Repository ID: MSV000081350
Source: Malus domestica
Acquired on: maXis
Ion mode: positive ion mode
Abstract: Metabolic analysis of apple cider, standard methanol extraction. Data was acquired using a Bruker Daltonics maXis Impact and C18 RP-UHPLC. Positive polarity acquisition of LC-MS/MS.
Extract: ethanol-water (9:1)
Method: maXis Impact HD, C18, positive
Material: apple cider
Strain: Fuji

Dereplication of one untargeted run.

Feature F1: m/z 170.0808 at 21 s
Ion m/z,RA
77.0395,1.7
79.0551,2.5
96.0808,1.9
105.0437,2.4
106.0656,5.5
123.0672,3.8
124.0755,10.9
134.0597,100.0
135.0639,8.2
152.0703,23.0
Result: pyridoxine, C8H11NO3, [M+H]+, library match (level 2). SMILES Cc1ncc(CO)c(CO)c1O.
Assigned peaks: 152.0703 C8H10NO2+ (loss of H2O); 134.0597 C8H8NO+ (loss of 2 H2O); 124.0755 C7H10NO+ (loss of CH2O2); 106.0656 C7H8N+ (loss of CH2O2 + H2O); 96.0808 C6H10N+ (loss of C2H2O3)

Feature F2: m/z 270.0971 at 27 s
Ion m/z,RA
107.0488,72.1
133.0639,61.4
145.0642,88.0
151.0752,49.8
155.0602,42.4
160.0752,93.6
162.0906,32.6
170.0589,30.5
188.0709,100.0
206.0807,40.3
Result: C12H16NO6+; most likely C12H15NO6 as [M+H]+. No structure assigned.
Assigned peaks: 206.0807 C11H12NO3+ (loss of CH2O2 + H2O); 188.0709 C11H10NO2+ (loss of CH6O4); 170.0589 C11H8NO+; 162.0906 C10H12NO+; 160.0752 C10H10NO+; 151.0752 C9H11O2+; 145.0642 C10H9O+; 133.0639 C9H9O+; 107.0488 C7H7O+
Possible structures for C12H15NO6 [M+H]+ (probability): NC(CC(O)(Cc1ccc(O)cc1)C(=O)O)C(=O)O, p=0.16; none of these, p=0.84

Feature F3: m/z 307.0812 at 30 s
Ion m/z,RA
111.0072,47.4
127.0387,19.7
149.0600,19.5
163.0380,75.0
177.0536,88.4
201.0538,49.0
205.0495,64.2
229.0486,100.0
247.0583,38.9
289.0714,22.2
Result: C15H15O7+; most likely C15H14O7 as [M+H]+. No structure assigned.
Assigned peaks: 247.0583 C13H11O5+ (loss of C2H4O2); 229.0486 C13H9O4+ (loss of C2H6O3); 205.0495 C11H9O4+; 201.0538 C12H9O3+; 177.0536 C10H9O3+; 163.0380 C9H7O3+; 149.0600 C9H9O2+; 127.0387 C6H7O3+; 111.0072 C5H3O3+
